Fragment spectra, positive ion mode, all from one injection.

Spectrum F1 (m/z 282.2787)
282.2787, 999 [precursor] | 266.2557, 75 | 265.2521, 293 [C18H33O+ (NH3 lost)] | 248.2452, 82 | 247.2417, 347 [C18H31+ (H2O + NH3 lost)]
191.1793, 57 | 177.1635, 58 | 170.1537, 38 [C10H20NO+] | 165.1634, 40 [C12H21+] | 163.1479, 99
153.1273, 46 [C10H17O+] | 151.1480, 42 [C11H19+] | 149.1324, 183 [C11H17+] | 142.1225, 65 [C8H16NO+] | 139.1116, 66 [C9H15O+]
137.1324, 52 [C10H17+] | 135.1167, 231 [C10H15+] | 128.1070, 113 [C7H14NO+] | 125.1325, 53 [C9H17+] | 125.0961, 98
123.1168, 93 [C9H15+] | 121.1013, 177 [C9H13+] | 114.0915, 169 [C6H12NO+] | 111.1170, 215 [C8H15+] | 111.0807, 129 [C7H11O+]
109.1014, 163 [C8H13+] | 107.0858, 119 [C8H11+] | 100.0760, 152 [C5H10NO+] | 97.1015, 405 [C7H13+] | 97.0651, 125 [C6H9O+]
95.0859, 265 [C7H11+] | 93.0703, 85 [C7H9+] | 86.0605, 66 [C4H8NO+] | 85.1017, 79 [C6H13+] | 83.0860, 385 [C6H11+]
81.0704, 215 [C6H9+]
Interpretation: Lipid FA 18:1 amide (C18H35NO, [M+H]+), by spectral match. RT = 5.7 min

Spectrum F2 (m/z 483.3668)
483.3679, 999 [precursor] | 448.3489, 24 | 447.3460, 75 [C28H47O4+ (2 H2O lost)] | 283.1751, 37 | 239.2367, 73 [C16H31O+]
228.1309, 39 | 227.1274, 294 [C12H19O4+] | 190.1153, 73 | 189.1119, 653 [C9H17O4+] | 177.1119, 28
171.1012, 124 [C9H15O3+] | 153.0909, 64 [C9H13O2+] | 143.1065, 56 [C8H15O2+] | 137.1326, 38 [C10H17+] | 135.0804, 85 [C9H11O+]
133.0858, 83 | 126.0994, 77 | 125.0961, 844 | 123.1169, 73 [C9H15+] | 111.0807, 41 [C7H11O+]
109.1014, 210 [C8H13+] | 109.0651, 22 | 107.0858, 186 [C8H11+] | 98.1048, 59 | 97.1015, 801 [C7H13+]
96.0893, 28 | 95.0859, 317 [C7H11+] | 93.0703, 66 [C7H9+] | 89.0602, 164 | 85.1016, 208 [C6H13+]
85.0652, 27 | 84.0892, 22 | 83.0860, 357 [C6H11+] | 83.0497, 23 | 81.0704, 296 [C6H9+]
79.0547, 81 [C6H7+]
Interpretation: Ion formula C28H51O6+; adduct and structure open. Possibly formed in the source. Confidence 0.91. RT = 5.9 min

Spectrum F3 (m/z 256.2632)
256.2632, 999 [precursor] | 240.2718, 8 | 239.2589, 7 | 238.2566, 28 | 214.1114, 7
175.0994, 6 | 111.1183, 8 | 110.0723, 6 | 109.1018, 14 [C8H13+] | 98.0968, 19 [C6H12N+]
97.1015, 49 [C7H13+] | 95.0869, 24 | 85.1026, 17 | 84.0813, 90 [C5H10N+] | 83.0861, 64 [C6H11+]
81.0712, 15
Interpretation: C16H34NO+; most likely C16H33NO as [M+H]+. No structure assigned. Confidence 0.94. RT = 6.0 min

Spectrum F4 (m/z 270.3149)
270.3151, 999 [precursor] | 230.2510, 6 | 159.1955, 6 | 158.1901, 59 [C10H24N+] | 109.1025, 6
83.0868, 5
Interpretation: Ion formula C18H40N+; adduct and structure open. Confidence 0.98. RT = 6.0 min

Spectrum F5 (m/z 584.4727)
568.4489, 39 | 567.4460, 93 [C30H63O9+ (NH3 lost)] | 459.3664, 18 | 447.3466, 53 | 371.2272, 56 [C16H35O9+]
329.3046, 41 | 293.1743, 49 [C17H25O4+] | 286.2862, 18 | 285.2781, 62 [C18H37O2+] | 283.1742, 27
239.1519, 19 | 221.1385, 27 | 195.1021, 24 | 183.1017, 23 | 177.1121, 184 [C8H17O4+]
167.1091, 21 | 149.0978, 21 | 134.0891, 37 | 133.0859, 570 [C6H13O3+] | 131.0706, 32
121.1028, 19 | 117.0913, 84 [C6H13O2+] | 111.1183, 35 | 111.0819, 18 | 107.0717, 18
100.1135, 19 | 99.1172, 26 | 99.0455, 20 | 97.1015, 55 [C7H13+] | 95.0869, 18
90.0635, 37 | 89.0602, 999 [C4H9O2+] | 87.0445, 74 [C4H7O2+] | 85.1017, 179 [C6H13+] | 83.0861, 46 [C6H11+]
81.0712, 22
Interpretation: Ion formula C30H66NO9+; adduct and structure open. Class: Organooxygen compounds. Confidence 1.00. RT = 6.1 min

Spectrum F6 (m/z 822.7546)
744.5963, 78 | 617.4730, 112 | 552.5050, 395 | 551.5026, 999 [C35H67O4+] | 550.4901, 430
549.4872, 939 [C35H65O4+] | 523.4758, 143 | 447.3489, 131 | 313.2739, 332 [C19H37O3+] | 239.2366, 149 [C16H31O+]
219.2140, 85 | 175.1331, 141 [C9H19O3+] | 173.1536, 142 [C10H21O2+] | 137.1342, 109 | 135.1170, 185 [C10H15+]
133.0860, 218 | 123.1185, 189 | 121.1015, 266 [C9H13+] | 117.0912, 367 [C6H13O2+] | 115.1133, 95
115.0770, 222 | 111.0819, 99 | 109.1014, 323 [C8H13+] | 107.0870, 85 | 101.0975, 79
99.0820, 114 | 97.1016, 250 [C7H13+] | 97.0662, 98 | 95.0859, 576 [C7H11+] | 93.0713, 107
89.0602, 366 | 87.0454, 138 | 85.1017, 345 [C6H13+] | 85.0766, 141 | 83.0861, 325 [C6H11+]
81.0704, 483 [C6H9+]
Interpretation: [M+NH4]+ of TG 48:1, C51H96O6 (rule-based lipid annotation). RT = 6.7 min

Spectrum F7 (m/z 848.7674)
604.5478, 94 | 603.5383, 171 | 578.5330, 254 | 577.5186, 855 [C37H69O4+] | 576.5190, 242 [C33H70NO6+]
575.5043, 484 [C37H67O4+] | 563.5116, 273 | 552.5151, 65 | 551.5129, 281 | 550.4891, 330
549.4875, 999 [C35H65O4+] | 447.3551, 95 | 316.9335, 61 | 313.2778, 201 | 239.2409, 60
237.2230, 77 | 149.1338, 75 | 137.1335, 86 [C10H17+] | 135.1183, 238 | 123.1184, 206
121.1013, 528 [C9H13+] | 117.0925, 304 | 115.0766, 85 | 111.1181, 92 | 111.0815, 91 [C7H11O+]
109.1013, 430 [C8H13+] | 107.0868, 174 | 97.1018, 432 [C7H13+] | 95.0860, 642 [C7H11+] | 93.0707, 125 [C7H9+]
89.0610, 175 | 87.0451, 80 [C4H7O2+] | 85.1024, 190 | 83.0860, 441 [C6H11+] | 81.0712, 658
79.0553, 67
Interpretation: Ion formula C53H102NO6+; adduct and structure open. Class: Glycerolipids. Confidence 1.00. RT = 7.0 min

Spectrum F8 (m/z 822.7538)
577.5321, 91 | 552.5065, 381 | 551.5023, 999 [C35H67O4+] | 550.4905, 393 | 549.4868, 903 [C35H65O4+]
523.4789, 78 | 521.4624, 64 | 447.3542, 77 | 314.2816, 39 | 313.2733, 300 [C19H37O3+]
239.2361, 133 | 237.2240, 76 | 233.1763, 49 | 219.2139, 102 | 175.1351, 115 [C12H17N+•]
173.1555, 111 | 149.1337, 34 | 137.1343, 88 | 135.1168, 189 [C10H15+] | 123.1184, 172
121.1027, 236 | 117.0913, 263 [C6H13O2+] | 115.1132, 83 | 115.0756, 121 [C6H11O2+] | 111.1179, 60 [C8H15+]
111.0807, 138 [C7H11O+] | 109.1014, 249 [C8H13+] | 107.0867, 40 | 97.1017, 222 [C7H13+] | 95.0859, 440 [C7H11+]
93.0709, 66 | 89.0607, 51 | 87.0454, 84 | 85.1016, 274 [C6H13+] | 83.0860, 337 [C6H11+]
81.0704, 365 [C6H9+]
Interpretation: Lipid: TG 48:1 (C51H96O6, [M+NH4]+). Sum composition; the individual chains are not resolved. RT = 7.1 min

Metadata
Source given for the study: environmental samples
Acquired on: Q Exactive
Preparation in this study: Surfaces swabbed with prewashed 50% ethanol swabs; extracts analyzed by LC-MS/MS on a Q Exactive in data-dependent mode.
This injection: extract: 50% ethanol swab; material: surface swab; setting: roommates apartment
Data set: MS Human Habitat Group 4
Accession: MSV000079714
